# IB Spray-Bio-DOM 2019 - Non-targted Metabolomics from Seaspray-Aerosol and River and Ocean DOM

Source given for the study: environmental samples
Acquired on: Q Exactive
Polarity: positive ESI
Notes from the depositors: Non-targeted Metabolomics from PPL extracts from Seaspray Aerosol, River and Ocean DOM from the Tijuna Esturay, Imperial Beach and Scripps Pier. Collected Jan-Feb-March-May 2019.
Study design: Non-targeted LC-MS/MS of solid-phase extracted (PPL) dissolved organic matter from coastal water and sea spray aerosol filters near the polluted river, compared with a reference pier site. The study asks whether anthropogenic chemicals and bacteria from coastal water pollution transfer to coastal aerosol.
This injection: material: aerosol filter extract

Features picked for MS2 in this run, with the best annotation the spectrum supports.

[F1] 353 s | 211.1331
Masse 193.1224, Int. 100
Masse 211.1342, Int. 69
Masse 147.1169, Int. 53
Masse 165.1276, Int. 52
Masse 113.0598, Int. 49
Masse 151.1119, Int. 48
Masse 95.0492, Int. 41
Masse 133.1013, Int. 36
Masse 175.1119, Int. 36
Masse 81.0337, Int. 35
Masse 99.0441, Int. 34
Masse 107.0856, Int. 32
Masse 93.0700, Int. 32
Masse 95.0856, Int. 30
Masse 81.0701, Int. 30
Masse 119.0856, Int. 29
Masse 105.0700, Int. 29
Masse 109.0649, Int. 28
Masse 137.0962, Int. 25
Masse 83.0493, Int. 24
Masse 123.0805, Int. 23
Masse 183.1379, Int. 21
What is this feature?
The ion is C12H19O3+. (p = 1.00).
Peak formulas, by exact mass: 81.0337: C5H5O+; 81.0701: C6H9+; 83.0493: C5H7O+; 93.0700: C7H9+; 95.0492: C6H7O+; 95.0856: C7H11+; 99.0441: C5H7O2+; 105.0700: C8H9+; 107.0856: C8H11+; 109.0649: C7H9O+; 113.0598: C6H9O2+ (loss of C6H10O); 119.0856: C9H11+ (loss of C3H8O3); 137.0962: C9H13O+ (loss of C3H6O2); 147.1169: C11H15+ (loss of CH2O2 + H2O); 151.1119: C10H15O+ (loss of C2H4O2); 165.1276: C11H17O+ (loss of CH2O2); 175.1119: C12H15O+ (loss of 2 H2O); 183.1379: C11H19O2+ (loss of CO); 193.1224: C12H17O2+ (loss of H2O); 211.1342: C12H19O3+ (precursor)

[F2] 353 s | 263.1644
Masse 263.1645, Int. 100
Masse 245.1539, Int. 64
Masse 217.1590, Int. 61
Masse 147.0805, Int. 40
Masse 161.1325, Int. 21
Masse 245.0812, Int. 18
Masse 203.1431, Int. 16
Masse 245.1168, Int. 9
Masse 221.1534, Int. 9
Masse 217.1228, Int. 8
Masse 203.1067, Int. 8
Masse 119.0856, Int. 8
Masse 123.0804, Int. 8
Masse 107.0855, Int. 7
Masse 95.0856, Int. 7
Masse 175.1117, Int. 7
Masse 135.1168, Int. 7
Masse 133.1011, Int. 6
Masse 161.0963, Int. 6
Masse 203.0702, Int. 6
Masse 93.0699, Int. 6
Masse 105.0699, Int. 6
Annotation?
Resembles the [M+H]+ spectrum of Valerenic acid (CC(=CC1CCC(C)C2CCC(C)=C12)C(=O)O, m/z 235.1693); the precursor differs by +CO. So [M+H]+ of C16H22O3. Treat the relationship as a lead only.
Peak formulas, by exact mass: 93.0699: C7H9+; 95.0856: C7H11+; 105.0699: C8H9+; 107.0855: C8H11+; 119.0856: C9H11+; 135.1168: C10H15+; 147.0805: C10H11O+; 161.0963: C11H13O+; 161.1325: C12H17+; 175.1117: C12H15O+ (loss of C4H8O2); 203.1067: C13H15O2+ (loss of C3H8O); 217.1228: C14H17O2+ (loss of C2H6O); 217.1590: C15H21O+ (loss of CH2O2); 245.1539: C16H21O2+ (loss of H2O); 263.1645: C16H23O3+ (precursor)

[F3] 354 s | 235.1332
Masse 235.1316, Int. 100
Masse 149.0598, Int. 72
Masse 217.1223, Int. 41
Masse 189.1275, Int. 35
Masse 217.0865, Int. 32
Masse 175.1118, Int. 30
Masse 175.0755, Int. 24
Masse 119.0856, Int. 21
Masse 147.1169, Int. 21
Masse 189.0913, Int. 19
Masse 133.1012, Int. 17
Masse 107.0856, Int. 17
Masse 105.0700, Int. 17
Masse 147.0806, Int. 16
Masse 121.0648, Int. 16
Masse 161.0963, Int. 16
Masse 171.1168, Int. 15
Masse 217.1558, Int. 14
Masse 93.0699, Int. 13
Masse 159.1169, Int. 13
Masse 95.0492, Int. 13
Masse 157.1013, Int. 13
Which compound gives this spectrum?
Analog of Eremofortin B (C=C(C)C1CC2(C)C(=CC1=O)C1OC1C(O)C2C); mass difference -14.0157, -CH2. So [M+H]+ of C14H18O3. The link is tentative.
Peak formulas, by exact mass: 93.0699: C7H9+; 95.0492: C6H7O+; 105.0700: C8H9+; 107.0856: C8H11+; 119.0856: C9H11+; 121.0648: C8H9O+; 147.0806: C10H11O+ (loss of C4H8O2); 147.1169: C11H15+ (loss of C3H4O3); 149.0598: C9H9O2+ (loss of C5H10O); 157.1013: C12H13+ (loss of C2H6O3); 159.1169: C12H15+ (loss of C2H4O3); 161.0963: C11H13O+ (loss of C3H6O2); 171.1168: C13H15+ (loss of CH2O2 + H2O); 175.0755: C11H11O2+ (loss of C3H8O); 175.1118: C12H15O+ (loss of C2H4O2); 189.0913: C12H13O2+ (loss of C2H6O); 189.1275: C13H17O+ (loss of CH2O2); 217.1223: C14H17O2+ (loss of H2O); 235.1316: C14H19O3+ (precursor)

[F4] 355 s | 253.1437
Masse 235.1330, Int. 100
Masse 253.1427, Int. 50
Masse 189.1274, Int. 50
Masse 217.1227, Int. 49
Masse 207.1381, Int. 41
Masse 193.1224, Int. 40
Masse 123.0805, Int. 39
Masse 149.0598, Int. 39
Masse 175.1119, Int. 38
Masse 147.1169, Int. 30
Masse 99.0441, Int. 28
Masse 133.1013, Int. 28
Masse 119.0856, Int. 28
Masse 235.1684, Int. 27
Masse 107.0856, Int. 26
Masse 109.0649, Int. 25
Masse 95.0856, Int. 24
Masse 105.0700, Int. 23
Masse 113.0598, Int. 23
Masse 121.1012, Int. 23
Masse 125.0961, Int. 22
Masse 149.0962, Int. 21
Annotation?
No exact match. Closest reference: artemisinin, CC1CCC2C(C)C(=O)OC3OC4(C)CCC1C32OO4 ([M+H-H2O]+ 265.1434), shifted by -12.0000 (-C). That gives C14H21O4+. The link is tentative.
Peak formulas, by exact mass: 95.0856: C7H11+; 99.0441: C5H7O2+; 105.0700: C8H9+; 107.0856: C8H11+; 109.0649: C7H9O+; 113.0598: C6H9O2+; 119.0856: C9H11+; 147.1169: C11H15+; 149.0962: C10H13O+; 175.1119: C12H15O+ (loss of C2H6O3); 189.1274: C13H17O+ (loss of CH2O2 + H2O); 193.1224: C12H17O2+ (loss of C2H4O2); 207.1381: C13H19O2+ (loss of CH2O2); 217.1227: C14H17O2+ (loss of 2 H2O); 235.1330: C14H19O3+ (loss of H2O); 253.1427: C14H21O4+ (precursor)

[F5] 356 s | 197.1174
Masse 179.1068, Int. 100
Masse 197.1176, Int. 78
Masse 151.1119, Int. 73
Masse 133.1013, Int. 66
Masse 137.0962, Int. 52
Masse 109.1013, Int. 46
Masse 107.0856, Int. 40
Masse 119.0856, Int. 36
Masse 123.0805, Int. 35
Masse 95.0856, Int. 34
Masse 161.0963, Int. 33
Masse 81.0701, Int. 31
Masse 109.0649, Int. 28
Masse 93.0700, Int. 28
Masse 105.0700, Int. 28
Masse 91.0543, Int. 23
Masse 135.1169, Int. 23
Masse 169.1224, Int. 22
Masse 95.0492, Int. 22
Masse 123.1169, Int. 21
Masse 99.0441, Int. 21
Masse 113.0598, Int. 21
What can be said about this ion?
The ion is C11H17O3+. (p = 1.00).
Peak formulas, by exact mass: 81.0701: C6H9+; 91.0543: C7H7+; 93.0700: C7H9+; 95.0492: C6H7O+; 95.0856: C7H11+; 99.0441: C5H7O2+ (loss of C6H10O); 105.0700: C8H9+ (loss of C3H8O3); 107.0856: C8H11+ (loss of C3H6O3); 109.0649: C7H9O+ (loss of C4H8O2); 109.1013: C8H13+ (loss of C3H4O3); 113.0598: C6H9O2+ (loss of C5H8O); 119.0856: C9H11+ (loss of C2H6O3); 123.1169: C9H15+ (loss of C2H2O3); 135.1169: C10H15+ (loss of CH2O3); 137.0962: C9H13O+ (loss of C2H4O2); 151.1119: C10H15O+ (loss of CH2O2); 161.0963: C11H13O+ (loss of 2 H2O); 169.1224: C10H17O2+ (loss of CO); 179.1068: C11H15O2+ (loss of H2O); 197.1176: C11H17O3+ (precursor)

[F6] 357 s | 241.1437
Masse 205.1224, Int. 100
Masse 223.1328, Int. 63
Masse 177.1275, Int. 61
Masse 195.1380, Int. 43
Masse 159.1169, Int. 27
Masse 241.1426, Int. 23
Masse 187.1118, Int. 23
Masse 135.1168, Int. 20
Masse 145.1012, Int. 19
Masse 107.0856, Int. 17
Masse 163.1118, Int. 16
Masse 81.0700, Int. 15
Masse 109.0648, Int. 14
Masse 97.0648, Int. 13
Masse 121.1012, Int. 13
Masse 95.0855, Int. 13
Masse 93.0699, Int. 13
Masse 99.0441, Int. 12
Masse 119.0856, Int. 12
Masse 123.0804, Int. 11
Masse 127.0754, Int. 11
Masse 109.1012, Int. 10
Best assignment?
The ion is C13H21O4+. (p = 1.00).
Peak formulas, by exact mass: 81.0700: C6H9+; 93.0699: C7H9+; 95.0855: C7H11+; 97.0648: C6H9O+; 99.0441: C5H7O2+; 107.0856: C8H11+; 109.0648: C7H9O+; 109.1012: C8H13+; 119.0856: C9H11+; 127.0754: C7H11O2+; 135.1168: C10H15+; 145.1012: C11H13+ (loss of C2H8O4); 159.1169: C12H15+ (loss of CH6O4); 163.1118: C11H15O+ (loss of C2H6O3); 177.1275: C12H17O+ (loss of CH2O2 + H2O); 187.1118: C13H15O+ (loss of 3 H2O); 195.1380: C12H19O2+ (loss of CH2O2); 205.1224: C13H17O2+ (loss of 2 H2O); 223.1328: C13H19O3+ (loss of H2O); 241.1426: C13H21O4+ (precursor)

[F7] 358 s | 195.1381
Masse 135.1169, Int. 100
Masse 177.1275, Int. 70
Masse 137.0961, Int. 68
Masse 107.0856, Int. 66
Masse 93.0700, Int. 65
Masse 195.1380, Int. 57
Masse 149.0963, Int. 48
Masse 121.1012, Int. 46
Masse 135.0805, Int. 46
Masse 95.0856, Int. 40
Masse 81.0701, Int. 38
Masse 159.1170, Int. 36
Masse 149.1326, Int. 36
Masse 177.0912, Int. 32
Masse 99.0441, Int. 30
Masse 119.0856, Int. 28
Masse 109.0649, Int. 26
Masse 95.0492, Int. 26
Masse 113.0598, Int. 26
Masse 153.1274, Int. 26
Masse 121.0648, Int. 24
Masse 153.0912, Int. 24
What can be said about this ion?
The ion is C12H19O2+. (p = 1.00).
Peak formulas, by exact mass: 81.0701: C6H9+; 93.0700: C7H9+; 95.0492: C6H7O+; 95.0856: C7H11+; 99.0441: C5H7O2+ (loss of C7H12); 107.0856: C8H11+ (loss of C4H8O2); 109.0649: C7H9O+ (loss of C5H10O); 113.0598: C6H9O2+ (loss of C6H10); 119.0856: C9H11+ (loss of C3H8O2); 121.0648: C8H9O+ (loss of C4H10O); 135.1169: C10H15+ (loss of C2H4O2); 137.0961: C9H13O+ (loss of C3H6O); 149.0963: C10H13O+ (loss of C2H6O); 149.1326: C11H17+ (loss of CH2O2); 153.0912: C9H13O2+ (loss of C3H6); 153.1274: C10H17O+ (loss of C2H2O); 159.1170: C12H15+ (loss of 2 H2O); 177.1275: C12H17O+ (loss of H2O); 195.1380: C12H19O2+ (precursor)

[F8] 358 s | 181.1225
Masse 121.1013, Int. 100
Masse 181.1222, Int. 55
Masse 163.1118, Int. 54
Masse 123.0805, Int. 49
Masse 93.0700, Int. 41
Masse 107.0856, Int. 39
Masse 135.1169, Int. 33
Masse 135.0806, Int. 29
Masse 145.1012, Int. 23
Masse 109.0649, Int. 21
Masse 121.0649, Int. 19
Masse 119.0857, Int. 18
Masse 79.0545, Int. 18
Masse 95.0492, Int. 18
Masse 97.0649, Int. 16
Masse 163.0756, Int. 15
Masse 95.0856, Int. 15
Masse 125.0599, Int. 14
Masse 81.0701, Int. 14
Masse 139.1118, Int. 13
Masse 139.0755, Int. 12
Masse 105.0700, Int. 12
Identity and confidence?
The ion is C11H17O2+. (p = 1.00).
Peak formulas, by exact mass: 79.0545: C6H7+; 81.0701: C6H9+; 93.0700: C7H9+ (loss of C4H8O2); 95.0492: C6H7O+ (loss of C5H10O); 95.0856: C7H11+ (loss of C4H6O2); 97.0649: C6H9O+ (loss of C5H8O); 105.0700: C8H9+ (loss of C3H8O2); 107.0856: C8H11+ (loss of C3H6O2); 109.0649: C7H9O+ (loss of C4H8O); 119.0857: C9H11+ (loss of C2H6O2); 121.0649: C8H9O+ (loss of C3H8O); 125.0599: C7H9O2+ (loss of C4H8); 135.1169: C10H15+ (loss of CH2O2); 139.0755: C8H11O2+ (loss of C3H6); 139.1118: C9H15O+ (loss of C2H2O); 145.1012: C11H13+ (loss of 2 H2O); 163.1118: C11H15O+ (loss of H2O); 181.1222: C11H17O2+ (precursor)
